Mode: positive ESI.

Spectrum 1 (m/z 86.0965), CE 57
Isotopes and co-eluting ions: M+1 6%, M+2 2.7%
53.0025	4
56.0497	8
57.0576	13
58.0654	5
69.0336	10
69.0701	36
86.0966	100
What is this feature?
Ion formula C5H12N+; adduct and structure open. RT = 8.6 min.
Assigned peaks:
- 56.0497 C3H6N+
- 58.0654 C3H8N+
- 69.0701 C5H9+
- 86.0966 C5H12N+ precursor

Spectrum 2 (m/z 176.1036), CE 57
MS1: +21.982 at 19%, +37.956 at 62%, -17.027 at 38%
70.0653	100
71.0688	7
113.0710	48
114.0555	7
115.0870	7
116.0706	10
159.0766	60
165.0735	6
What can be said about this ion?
[M+H]+, C6H13N3O3, NC(=O)NCCCC(N)C(=O)O, Citrulline [level 2]. Class: Organic acids and derivatives / Carboxylic acids and derivatives. RT = 8.5 min.
Assigned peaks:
- 70.0653 C4H8N+
- 113.0710 C5H9N2O+
- 114.0555 C5H8NO2+
- 115.0870 C5H11N2O+
- 116.0706 C5H10NO2+
- 159.0766 C6H11N2O3+

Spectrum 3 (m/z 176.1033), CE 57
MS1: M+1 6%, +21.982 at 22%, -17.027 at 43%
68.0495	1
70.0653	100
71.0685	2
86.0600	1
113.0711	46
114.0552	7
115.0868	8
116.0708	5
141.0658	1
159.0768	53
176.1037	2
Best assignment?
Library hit: Citrulline; C6H13N3O3; [M+H]+; NC(=O)NCCCC(N)C(=O)O. Belongs to Organic acids and derivatives > Carboxylic acids and derivatives. RT = 8.6 min.
Assigned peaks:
- 70.0653 C4H8N+
- 113.0711 C5H9N2O+
- 114.0552 C5H8NO2+
- 115.0868 C5H11N2O+
- 116.0708 C5H10NO2+
- 159.0768 C6H11N2O3+
- 176.1037 C6H14N3O3+ precursor

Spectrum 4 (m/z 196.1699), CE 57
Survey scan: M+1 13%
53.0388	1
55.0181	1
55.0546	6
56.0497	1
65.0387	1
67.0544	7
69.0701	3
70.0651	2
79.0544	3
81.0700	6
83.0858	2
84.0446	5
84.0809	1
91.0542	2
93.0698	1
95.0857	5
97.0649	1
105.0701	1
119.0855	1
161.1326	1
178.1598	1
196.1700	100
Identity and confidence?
Ion C12H22NO+, likely [M+H]+ of C12H21NO; structure open. RT = 8.6 min.
Chance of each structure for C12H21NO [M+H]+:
- 5-[(E)-oct-1-enyl]pyrrolidin-2-one, CCCCCCC=CC1CCC(=O)N1 0.16
- other 0.84
Assigned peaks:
- 53.0388 C4H5+
- 55.0181 C3H3O+
- 55.0546 C4H7+
- 56.0497 C3H6N+
- 65.0387 C5H5+
- 67.0544 C5H7+
- 69.0701 C5H9+
- 70.0651 C4H8N+
- 79.0544 C6H7+
- 81.0700 C6H9+
- 83.0858 C6H11+
- 84.0446 C4H6NO+
- 84.0809 C5H10N+
- 91.0542 C7H7+
- 93.0698 C7H9+
- 95.0857 C7H11+
- 97.0649 C6H9O+
- 105.0701 C8H9+
- 119.0855 C9H11+
- 161.1326 C12H17+
- 178.1598 C12H20N+
- 196.1700 C12H22NO+ precursor

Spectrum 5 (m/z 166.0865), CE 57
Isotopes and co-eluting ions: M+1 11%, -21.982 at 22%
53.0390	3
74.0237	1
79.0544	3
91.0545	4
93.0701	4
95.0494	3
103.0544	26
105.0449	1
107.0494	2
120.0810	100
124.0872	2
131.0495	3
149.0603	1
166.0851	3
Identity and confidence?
Putatively Phenylalanine (C9H11NO2, [M+H]+): O=C(O)C(N)Cc1ccccc1. Belongs to Organic acids and derivatives > Carboxylic acids and derivatives. RT = 8.7 min.
Assigned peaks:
- 53.0390 C4H5+
- 79.0544 C6H7+
- 91.0545 C7H7+
- 93.0701 C7H9+
- 95.0494 C6H7O+
- 103.0544 C8H7+
- 107.0494 C7H7O+
- 120.0810 C8H10N+
- 166.0851 C9H12NO2+ precursor

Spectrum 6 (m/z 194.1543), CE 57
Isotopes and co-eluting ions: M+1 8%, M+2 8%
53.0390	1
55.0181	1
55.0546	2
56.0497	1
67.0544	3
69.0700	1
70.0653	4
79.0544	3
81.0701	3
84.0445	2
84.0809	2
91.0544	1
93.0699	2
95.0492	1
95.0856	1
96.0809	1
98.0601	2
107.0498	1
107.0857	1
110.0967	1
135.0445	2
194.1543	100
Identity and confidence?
Ion C12H20NO+, likely [M+H]+ of C12H19NO; structure open. RT = 8.6 min.
Chance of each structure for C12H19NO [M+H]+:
- 1-azatricyclo[7.3.1.05,13]tridecan-2-one, O=C1CCC2CCCC3CCCN1C32 0.15
- 4-methyl-9-azatricyclo[7.3.0.03,5]dodecan-8-one, CC1C2CCC(=O)N3CCCC3CC12 0.06
- C=CCC1CCCC(=O)N2CCCC12 0.05
- other 0.74
Assigned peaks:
- 53.0390 C4H5+
- 55.0181 C3H3O+
- 55.0546 C4H7+
- 56.0497 C3H6N+
- 67.0544 C5H7+
- 69.0700 C5H9+
- 70.0653 C4H8N+
- 79.0544 C6H7+
- 81.0701 C6H9+
- 84.0445 C4H6NO+
- 84.0809 C5H10N+
- 91.0544 C7H7+
- 93.0699 C7H9+
- 95.0492 C6H7O+
- 95.0856 C7H11+
- 96.0809 C6H10N+
- 98.0601 C5H8NO+
- 107.0498 C7H7O+
- 107.0857 C8H11+
- 110.0967 C7H12N+
- 194.1543 C12H20NO+ precursor

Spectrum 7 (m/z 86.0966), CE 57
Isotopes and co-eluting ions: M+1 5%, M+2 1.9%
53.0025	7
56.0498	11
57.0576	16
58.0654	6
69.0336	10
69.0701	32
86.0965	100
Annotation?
Ion formula C5H12N+; adduct and structure open. RT = 8.5 min.
Assigned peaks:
- 56.0498 C3H6N+
- 58.0654 C3H8N+
- 69.0701 C5H9+
- 86.0965 C5H12N+ precursor

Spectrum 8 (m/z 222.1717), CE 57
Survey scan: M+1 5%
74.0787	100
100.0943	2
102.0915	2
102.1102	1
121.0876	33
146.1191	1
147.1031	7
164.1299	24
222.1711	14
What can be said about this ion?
No annotation. RT = 8.6 min

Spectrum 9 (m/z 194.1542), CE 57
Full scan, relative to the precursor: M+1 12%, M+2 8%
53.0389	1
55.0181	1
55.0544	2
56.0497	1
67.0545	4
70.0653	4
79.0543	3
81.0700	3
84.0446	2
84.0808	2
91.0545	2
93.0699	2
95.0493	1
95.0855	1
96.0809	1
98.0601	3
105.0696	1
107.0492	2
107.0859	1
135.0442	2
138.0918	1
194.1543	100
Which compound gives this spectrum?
Ion C12H20NO+, likely [M+H]+ of C12H19NO; structure open. RT = 8.6 min.
Chance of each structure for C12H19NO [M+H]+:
- 1-azatricyclo[7.3.1.05,13]tridecan-2-one, O=C1CCC2CCCC3CCCN1C32 0.15
- 4-methyl-9-azatricyclo[7.3.0.03,5]dodecan-8-one, CC1C2CCC(=O)N3CCCC3CC12 0.06
- C=CCC1CCCC(=O)N2CCCC12 0.05
- other 0.74
Assigned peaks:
- 53.0389 C4H5+
- 55.0181 C3H3O+
- 55.0544 C4H7+
- 56.0497 C3H6N+
- 67.0545 C5H7+
- 70.0653 C4H8N+
- 79.0543 C6H7+
- 81.0700 C6H9+
- 84.0446 C4H6NO+
- 84.0808 C5H10N+
- 91.0545 C7H7+
- 93.0699 C7H9+
- 95.0493 C6H7O+
- 95.0855 C7H11+
- 96.0809 C6H10N+
- 98.0601 C5H8NO+
- 105.0696 C8H9+
- 107.0492 C7H7O+
- 107.0859 C8H11+
- 138.0918 C8H12NO+
- 194.1543 C12H20NO+ precursor

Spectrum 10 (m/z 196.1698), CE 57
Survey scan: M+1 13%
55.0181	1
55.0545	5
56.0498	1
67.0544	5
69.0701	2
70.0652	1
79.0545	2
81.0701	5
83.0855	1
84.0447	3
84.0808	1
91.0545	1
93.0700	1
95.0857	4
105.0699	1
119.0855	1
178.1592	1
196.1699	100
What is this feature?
Ion formula C12H22NO+; adduct and structure open. RT = 8.6 min.
Assigned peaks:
- 55.0181 C3H3O+
- 55.0545 C4H7+
- 56.0498 C3H6N+
- 67.0544 C5H7+
- 69.0701 C5H9+
- 70.0652 C4H8N+
- 79.0545 C6H7+
- 81.0701 C6H9+
- 83.0855 C6H11+
- 84.0447 C4H6NO+
- 84.0808 C5H10N+
- 91.0545 C7H7+
- 93.0700 C7H9+
- 95.0857 C7H11+
- 105.0699 C8H9+
- 119.0855 C9H11+
- 178.1592 C12H20N+
- 196.1699 C12H22NO+ precursor

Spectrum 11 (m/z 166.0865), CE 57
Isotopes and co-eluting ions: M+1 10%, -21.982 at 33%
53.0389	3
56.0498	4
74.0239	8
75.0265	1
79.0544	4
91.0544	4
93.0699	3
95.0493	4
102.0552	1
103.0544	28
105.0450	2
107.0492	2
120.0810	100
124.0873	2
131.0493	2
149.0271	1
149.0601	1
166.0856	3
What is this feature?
Phenylalanine, C9H11NO2, [M+H]+, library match (level 2). SMILES NC(Cc1ccccc1)C(=O)O. (Organic acids and derivatives / Carboxylic acids and derivatives). RT = 8.6 min.
Assigned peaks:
- 53.0389 C4H5+
- 79.0544 C6H7+
- 91.0544 C7H7+
- 93.0699 C7H9+
- 95.0493 C6H7O+
- 103.0544 C8H7+
- 107.0492 C7H7O+
- 120.0810 C8H10N+
- 166.0856 C9H12NO2+ precursor

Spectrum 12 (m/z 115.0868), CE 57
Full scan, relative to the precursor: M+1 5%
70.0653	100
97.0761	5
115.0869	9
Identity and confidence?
Ion formula C5H11N2O+; adduct and structure open. Class: Carboxylic acids and derivatives. RT = 8.6 min.
Chance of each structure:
- 3-aminopiperidin-2-one, NC1CCCNC1=O as [M+H]+ 0.34
- Ornithine, NCCCC(N)C(=O)O as [M+H-H2O]+ 0.28
- prolinamide, NC(=O)C1CCCN1 as [M+H]+ 0.07
- other 0.31
Assigned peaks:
- 70.0653 C4H8N+
- 97.0761 C5H9N2+
- 115.0869 C5H11N2O+ precursor

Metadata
Species named by the depositors: Eggerthella lenta
Instrument: Thermo Q Exactive HF hybrid Orbitrap
This injection: arg group: HR; time: 56; chromatography: HILIC; ACQUITY UPLC BEH Amide (150 x 2.1mm,1.7um); time point: TP4; material: Bacterial culture supernatant; strain: 2243
Project: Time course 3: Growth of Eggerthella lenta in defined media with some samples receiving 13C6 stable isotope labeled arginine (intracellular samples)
